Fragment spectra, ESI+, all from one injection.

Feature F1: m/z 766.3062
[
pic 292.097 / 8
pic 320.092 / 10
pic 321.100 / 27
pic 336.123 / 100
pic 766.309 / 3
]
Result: No confident match or formula. CE 27.5.

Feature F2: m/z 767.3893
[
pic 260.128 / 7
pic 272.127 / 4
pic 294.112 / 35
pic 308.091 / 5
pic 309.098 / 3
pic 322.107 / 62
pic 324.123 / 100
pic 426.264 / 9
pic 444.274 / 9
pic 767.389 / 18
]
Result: No confident match or formula. CE 27.5.

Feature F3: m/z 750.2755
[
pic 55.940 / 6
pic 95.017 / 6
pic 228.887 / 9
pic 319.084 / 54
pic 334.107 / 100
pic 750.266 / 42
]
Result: Unknown. CE 27.5.

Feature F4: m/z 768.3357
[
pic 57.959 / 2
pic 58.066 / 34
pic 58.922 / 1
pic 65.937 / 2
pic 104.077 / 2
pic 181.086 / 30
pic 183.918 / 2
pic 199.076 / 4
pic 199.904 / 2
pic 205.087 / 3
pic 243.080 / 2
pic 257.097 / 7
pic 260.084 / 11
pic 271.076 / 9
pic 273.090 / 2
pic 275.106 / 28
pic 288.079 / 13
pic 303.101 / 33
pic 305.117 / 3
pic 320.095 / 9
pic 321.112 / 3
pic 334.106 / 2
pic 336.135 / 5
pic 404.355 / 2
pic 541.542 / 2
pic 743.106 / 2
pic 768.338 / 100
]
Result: Unassigned. CE 27.5.

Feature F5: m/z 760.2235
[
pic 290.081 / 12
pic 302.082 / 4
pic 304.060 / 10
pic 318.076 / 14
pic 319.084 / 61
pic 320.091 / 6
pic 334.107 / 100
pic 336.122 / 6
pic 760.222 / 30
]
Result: No annotation. CE 27.5.

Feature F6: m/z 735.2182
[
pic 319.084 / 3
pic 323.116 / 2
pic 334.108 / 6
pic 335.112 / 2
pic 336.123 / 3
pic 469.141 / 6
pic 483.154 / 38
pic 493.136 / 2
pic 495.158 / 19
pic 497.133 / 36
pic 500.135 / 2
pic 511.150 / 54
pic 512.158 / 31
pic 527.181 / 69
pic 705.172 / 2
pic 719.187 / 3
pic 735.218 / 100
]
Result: Unknown. CE 27.5.

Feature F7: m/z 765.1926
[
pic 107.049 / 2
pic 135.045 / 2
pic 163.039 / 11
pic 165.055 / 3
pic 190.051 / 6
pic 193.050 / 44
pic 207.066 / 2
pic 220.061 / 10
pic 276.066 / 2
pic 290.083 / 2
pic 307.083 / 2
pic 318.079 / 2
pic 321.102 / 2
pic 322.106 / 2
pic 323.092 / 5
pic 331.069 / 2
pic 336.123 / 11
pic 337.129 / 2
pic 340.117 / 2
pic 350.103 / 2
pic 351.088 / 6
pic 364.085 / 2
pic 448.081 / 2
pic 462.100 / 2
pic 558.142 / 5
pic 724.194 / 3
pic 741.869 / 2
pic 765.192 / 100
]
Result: Not annotated. CE 27.5.

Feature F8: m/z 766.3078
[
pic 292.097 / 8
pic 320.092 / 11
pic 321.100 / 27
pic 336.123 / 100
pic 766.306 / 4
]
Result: Not annotated. CE 27.5.

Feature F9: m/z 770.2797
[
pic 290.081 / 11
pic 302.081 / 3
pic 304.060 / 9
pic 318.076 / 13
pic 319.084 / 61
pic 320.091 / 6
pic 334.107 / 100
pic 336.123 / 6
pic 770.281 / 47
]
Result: Not annotated. CE 27.5.

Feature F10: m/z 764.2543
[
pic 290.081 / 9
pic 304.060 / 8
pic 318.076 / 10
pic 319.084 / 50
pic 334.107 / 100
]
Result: Unassigned. CE 27.5.

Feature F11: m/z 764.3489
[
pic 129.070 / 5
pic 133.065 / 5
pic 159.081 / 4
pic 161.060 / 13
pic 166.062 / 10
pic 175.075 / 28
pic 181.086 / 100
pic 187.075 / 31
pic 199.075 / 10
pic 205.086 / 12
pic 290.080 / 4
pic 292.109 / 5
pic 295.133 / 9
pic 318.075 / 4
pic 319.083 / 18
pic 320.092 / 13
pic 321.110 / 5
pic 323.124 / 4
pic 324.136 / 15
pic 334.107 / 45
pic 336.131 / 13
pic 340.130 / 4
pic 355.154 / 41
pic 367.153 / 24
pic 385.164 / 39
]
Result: Unknown. CE 27.5.

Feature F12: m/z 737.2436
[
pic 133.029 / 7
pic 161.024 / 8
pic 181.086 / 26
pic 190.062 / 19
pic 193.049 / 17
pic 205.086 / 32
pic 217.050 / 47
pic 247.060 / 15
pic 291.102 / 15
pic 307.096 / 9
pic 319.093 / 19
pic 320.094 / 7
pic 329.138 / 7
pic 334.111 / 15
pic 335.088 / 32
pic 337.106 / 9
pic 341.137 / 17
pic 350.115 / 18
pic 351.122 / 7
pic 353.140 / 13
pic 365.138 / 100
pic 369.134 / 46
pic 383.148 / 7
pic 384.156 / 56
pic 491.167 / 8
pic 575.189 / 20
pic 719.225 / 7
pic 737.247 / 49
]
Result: No confident match or formula. CE 27.5.

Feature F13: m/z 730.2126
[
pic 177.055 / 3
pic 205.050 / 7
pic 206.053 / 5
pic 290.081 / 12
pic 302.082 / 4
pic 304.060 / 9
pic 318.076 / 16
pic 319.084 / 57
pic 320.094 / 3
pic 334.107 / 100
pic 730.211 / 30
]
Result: No annotation. CE 27.5.

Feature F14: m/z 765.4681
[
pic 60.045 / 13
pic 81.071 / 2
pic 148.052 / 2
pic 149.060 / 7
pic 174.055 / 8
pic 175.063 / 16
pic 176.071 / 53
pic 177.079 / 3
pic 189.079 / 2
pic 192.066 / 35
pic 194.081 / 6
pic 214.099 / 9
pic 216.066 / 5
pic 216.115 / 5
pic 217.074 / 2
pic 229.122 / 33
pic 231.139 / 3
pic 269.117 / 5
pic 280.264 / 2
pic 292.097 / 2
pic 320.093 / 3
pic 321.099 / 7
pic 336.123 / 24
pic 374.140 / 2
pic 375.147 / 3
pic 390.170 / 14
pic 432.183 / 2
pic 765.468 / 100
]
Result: Unassigned. CE 27.5.

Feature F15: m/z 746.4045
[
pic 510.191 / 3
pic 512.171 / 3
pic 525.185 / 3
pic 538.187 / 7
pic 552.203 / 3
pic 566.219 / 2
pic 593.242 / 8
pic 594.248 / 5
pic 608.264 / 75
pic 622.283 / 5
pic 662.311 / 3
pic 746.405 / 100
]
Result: No annotation. CE 27.5.

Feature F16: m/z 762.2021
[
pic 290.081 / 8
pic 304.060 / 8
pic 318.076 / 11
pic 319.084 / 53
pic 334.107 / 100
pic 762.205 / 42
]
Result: No confident match or formula. CE 27.5.

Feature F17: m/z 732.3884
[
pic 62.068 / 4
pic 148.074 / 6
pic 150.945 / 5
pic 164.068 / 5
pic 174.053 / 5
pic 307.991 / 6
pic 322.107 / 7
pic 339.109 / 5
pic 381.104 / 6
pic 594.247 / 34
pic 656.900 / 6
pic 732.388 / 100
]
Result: No annotation. CE 27.5.

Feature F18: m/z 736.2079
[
pic 83.050 / 4 "C5H7O+"
pic 111.044 / 4 "C6H7O2+"
pic 285.076 / 100 "C16H13O5+"
pic 447.128 / 4
pic 736.208 / 10 "C33H38NO18+ precursor"
]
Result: Composition C33H38NO18+; not identified further. (p = 0.98). CE 27.5.

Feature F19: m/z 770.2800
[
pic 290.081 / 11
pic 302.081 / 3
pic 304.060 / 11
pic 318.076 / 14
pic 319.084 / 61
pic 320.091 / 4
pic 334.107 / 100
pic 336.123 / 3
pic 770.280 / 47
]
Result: Unassigned. CE 27.5.

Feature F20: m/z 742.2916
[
pic 53.040 / 7 "C4H5+"
pic 81.034 / 13 "C5H5O+"
pic 85.029 / 42 "C4H5O2+"
pic 97.029 / 7 "C5H5O2+"
pic 99.045 / 100 "C5H7O2+"
pic 119.050 / 7 "C8H7O+"
pic 127.039 / 9 "C6H7O3+"
pic 147.044 / 11 "C9H7O2+"
pic 163.039 / 8 "C9H7O3+"
pic 167.070 / 23 "C9H11O3+"
pic 175.039 / 44 "C10H7O3+"
pic 177.055 / 18 "C10H9O3+"
pic 181.086 / 8 "C10H13O3+"
pic 205.050 / 90 "C11H9O4+"
pic 207.065 / 70 "C11H11O4+"
pic 223.060 / 7 "C11H11O5+"
pic 278.081 / 26 "C17H12NO3+"
pic 306.076 / 33 "C18H12NO4+"
pic 307.083 / 8 "C15H15O7+"
pic 308.092 / 6 "C18H14NO4+"
pic 318.076 / 6 "C19H12NO4+"
pic 319.083 / 20 "C19H13NO4+•"
pic 320.091 / 11 "C19H14NO4+"
pic 334.107 / 32 "C20H16NO4+"
pic 335.109 / 9
pic 336.122 / 10 "C20H18NO4+"
pic 397.128 / 8 "C22H21O7+"
pic 483.150 / 78 "C22H27O12+"
]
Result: Composition C34H48NO17+; not identified further. (p = 0.98). CE 27.5.

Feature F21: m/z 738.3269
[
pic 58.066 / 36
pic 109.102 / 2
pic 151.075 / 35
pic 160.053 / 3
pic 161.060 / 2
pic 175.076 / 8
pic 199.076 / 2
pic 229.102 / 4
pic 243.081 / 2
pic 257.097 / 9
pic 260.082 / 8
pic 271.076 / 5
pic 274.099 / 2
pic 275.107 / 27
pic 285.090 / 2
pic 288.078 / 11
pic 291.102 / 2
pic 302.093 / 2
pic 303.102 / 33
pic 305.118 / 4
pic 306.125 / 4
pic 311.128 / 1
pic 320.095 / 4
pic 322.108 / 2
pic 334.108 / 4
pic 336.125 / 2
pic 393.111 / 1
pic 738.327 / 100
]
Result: No confident match or formula. CE 27.5.

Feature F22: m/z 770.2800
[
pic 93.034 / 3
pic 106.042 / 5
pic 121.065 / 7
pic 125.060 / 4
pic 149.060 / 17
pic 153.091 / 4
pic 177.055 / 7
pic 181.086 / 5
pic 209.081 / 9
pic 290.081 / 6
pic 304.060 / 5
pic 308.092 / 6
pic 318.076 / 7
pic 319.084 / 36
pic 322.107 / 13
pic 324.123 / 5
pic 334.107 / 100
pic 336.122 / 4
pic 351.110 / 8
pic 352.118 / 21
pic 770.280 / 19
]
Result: Not annotated. CE 27.5.

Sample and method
Species named by the depositors: Coptis chinensis
Mass spectrometer: Q Exactive
Title: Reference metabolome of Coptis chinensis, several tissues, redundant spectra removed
